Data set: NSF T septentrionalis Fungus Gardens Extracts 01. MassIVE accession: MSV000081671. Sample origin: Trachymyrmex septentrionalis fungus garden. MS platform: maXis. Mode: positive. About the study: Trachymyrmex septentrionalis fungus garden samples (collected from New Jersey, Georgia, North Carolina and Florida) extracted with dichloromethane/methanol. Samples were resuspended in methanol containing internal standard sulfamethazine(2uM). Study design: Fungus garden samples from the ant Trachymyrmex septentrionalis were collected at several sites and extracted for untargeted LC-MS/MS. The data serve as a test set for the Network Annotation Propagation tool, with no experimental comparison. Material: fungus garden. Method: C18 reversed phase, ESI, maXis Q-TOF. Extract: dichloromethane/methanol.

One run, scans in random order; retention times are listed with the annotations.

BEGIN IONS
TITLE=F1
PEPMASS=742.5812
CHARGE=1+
563.5275 41
546.5234 81 C36H68NO2+ loss of C6H12O7
545.5132 79
544.5096 206 C36H66NO2+ loss of C6H14O7
382.3319 113 C23H44NO3+
352.3196 82 C22H42NO2+
295.2822 50
294.2800 78 C19H36NO+
286.2748 219 C17H36NO2+
277.2728 219
276.2690 999 C19H34N+
262.2515 101 C18H32N+
259.2410 127 C19H31+
END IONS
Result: [M+H]+ of HexCer 36:2;O3, C42H79NO9. tR 9.95 min.

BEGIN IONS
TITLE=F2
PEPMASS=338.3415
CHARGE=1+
338.3428 127 C22H44NO+ precursor
257.2651 158
256.2633 999 C16H34NO+ loss of C6H10
END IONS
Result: Ion C22H44NO+, likely [M+H]+ of C22H43NO; structure open. tR 9.12 min.
Candidates for C22H43NO [M+H]+, with the chance of each: N-cyclohexylhexadecanamide, CCCCCCCCCCCCCCCC(=O)NC1CCCCC1 (34%); something else (66%)

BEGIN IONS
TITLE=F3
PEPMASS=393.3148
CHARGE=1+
376.3049 164
375.3007 661
345.2603 63
305.2231 50
277.1944 77 C21H25+ loss of C7H16O
267.1725 64
263.1788 57 C20H23+ loss of C8H18O
261.1614 64
251.1769 465
250.1715 725 C19H22+•
249.1646 999 C19H21+ loss of C9H20O
248.1567 61
247.1482 49
237.1603 49
236.1523 134
235.1489 678 C18H19+ loss of C10H22O
234.1393 298 C18H18+•
233.1329 58
224.1532 66
223.1464 248
222.1402 143 C17H18+•
221.1318 223 C17H17+ loss of C11H24O
220.1233 84
219.1171 90
211.1474 160 C16H19+ loss of C12H22O
210.1378 66
209.1320 350 C16H17+ loss of C12H24O
208.1227 206
207.1172 151 C16H15+ loss of C12H26O
197.1362 157
196.1223 58
195.1159 323 C15H15+ loss of C13H26O
194.1084 108 C15H14+•
193.1031 84
183.1173 120 C14H15+
181.0989 72
END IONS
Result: Ion formula probably C28H41O+. tR 8.76 min.

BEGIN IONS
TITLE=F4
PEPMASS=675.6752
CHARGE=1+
339.3456 239
338.3415 999 C22H44NO+
322.3185 75
321.3147 383 C22H41O+
304.3083 57
303.3045 252 C22H39+
254.2455 51
251.2356 49 C17H31O+
END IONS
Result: The ion is C44H87N2O2+. Class: Fatty Acyls. tR 9.24 min.

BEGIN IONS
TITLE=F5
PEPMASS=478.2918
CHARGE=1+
446.2196 127
436.0706 46
408.2922 99
394.1082 84
387.8196 97
383.3316 76
371.1622 92
370.0470 68
367.1750 92
360.8239 88
355.0687 132
354.1655 122
353.1576 50
340.4108 51
338.2788 203
337.2743 999 C21H37O3+ loss of C2H8NO4P
337.1774 88 C15H30O6P+ loss of C8H15NO
335.1450 70
332.9611 130
330.9433 81
317.1481 114
308.9471 50
308.2587 41 C19H34NO2+ loss of C4H11O5P
307.2501 45
306.2859 105
305.0732 67
279.1630 98
276.1089 70
263.2398 77
263.1267 99
253.0090 126
229.1216 48 C15H17O2+
225.1658 68
199.1440 108
175.1458 134
END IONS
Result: Level 3: LPE 18:2 | C23H44NO7P | [M+H]+. The chain is known only by its carbons and double bonds. tR 6.20 min.

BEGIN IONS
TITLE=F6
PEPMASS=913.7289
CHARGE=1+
441.3657 49
440.3614 319
439.3560 999 C30H47O2+
412.3628 130
411.3601 556 C29H47O+
393.3514 99 C29H45+
250.1868 49
249.1852 355 C16H25O2+
235.1684 79 C15H23O2+
231.2068 59
221.1898 52 C15H25O+
217.1957 90 C16H25+
205.1955 47 C15H25+
203.1784 206 C15H23+
192.1827 51
191.1797 572 C14H23+
189.1656 42
END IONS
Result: The ion is C60H97O6+. tR 7.87 min.

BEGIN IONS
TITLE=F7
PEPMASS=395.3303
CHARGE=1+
395.3275 121 C28H43O+ precursor
377.3282 225
337.2879 229 C25H37+ loss of C3H6O
311.2393 131
307.2397 213
298.2270 105
293.2271 487 C22H29+ loss of C6H14O
271.2001 147
269.2230 165
269.1887 281 C19H25O+ loss of C9H18
268.1805 135
265.1931 129
253.1937 824 C19H25+ loss of C9H18O
252.1864 241 C19H24+•
251.1797 999 C19H23+ loss of C9H20O
250.1831 123
243.2123 127
240.1935 101
239.1728 127
238.1720 181 C18H22+•
237.1638 490 C18H21+ loss of C10H22O
225.1602 448
223.1485 283 C17H19+ loss of C11H24O
213.1659 366
212.1529 253
211.1486 972 C16H19+ loss of C12H24O
209.1316 465 C16H17+ loss of C12H26O
207.1173 112 C16H15+ loss of C12H28O
200.1546 182
199.1480 353 C15H19+ loss of C13H24O
197.1326 391 C15H17+ loss of C13H26O
195.1146 270
187.1468 131
185.1302 327
183.1117 222
181.1008 261 C14H13+
END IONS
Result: The ion is C28H43O+. tR 8.92 min.
Candidates for C28H42O [M+H]+, with the chance of each: CC(C)C(C)C=CC(C)C1CC=C2C3=C(CCC21C)C1(C)CCC(O)CC1=CC3 (10%); something else (90%)

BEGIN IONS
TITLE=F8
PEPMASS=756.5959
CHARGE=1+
577.5430 43
576.5338 82 C37H70NO3+ loss of C6H12O6
560.5443 70
559.5281 97
558.5240 207 C37H68NO2+ loss of C6H14O7
396.3499 200
378.3303 44
366.3368 63 C23H44NO2+
338.3035 62 C21H40NO2+
300.2902 148 C18H38NO2+
295.0772 47
294.2805 102
277.2691 243
276.2677 999 C19H34N+
260.2469 50
259.2412 137 C19H31+
247.2412 44 C18H31+
END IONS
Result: Ion C43H82NO9+, likely [M+H]+ of C43H81NO9; structure open. Class: Sphingolipids. tR 10.20 min.

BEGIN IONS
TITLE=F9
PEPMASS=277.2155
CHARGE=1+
261.1309 41
258.1206 59
236.1702 107
235.1702 999 C15H23O2+ loss of C3H6
219.1408 127
200.0671 51
179.1062 382 C11H15O2+ loss of C7H14
178.0906 60
177.0900 59 C11H13O2+ loss of C7H16
END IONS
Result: The ion is C18H29O2+. tR 6.77 min.

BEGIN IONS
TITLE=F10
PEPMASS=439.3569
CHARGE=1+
437.2013 70
419.1920 106
394.3180 96
393.3541 73
367.2731 86
365.1562 64
357.1692 56
337.2863 68
320.9777 71
320.0294 57
318.9337 84
310.9772 62
249.1849 97 C16H25O2+ loss of C14H22
243.2360 66
235.1649 169
231.1696 94
229.1917 65
222.8562 56
221.1833 137
217.1947 114 C16H25+
217.1581 61 C15H21O+
217.1198 95
215.1669 87
207.1799 74
204.1842 209
203.1794 999 C15H23+
203.1349 76
201.1679 116
192.1799 84
192.1027 62
191.1772 162
189.1628 241 C14H21+
187.1455 89
184.0665 107
176.1535 111
167.0823 87
END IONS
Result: The ion is C30H47O2+. Class: Prenol lipids. tR 6.31 min.
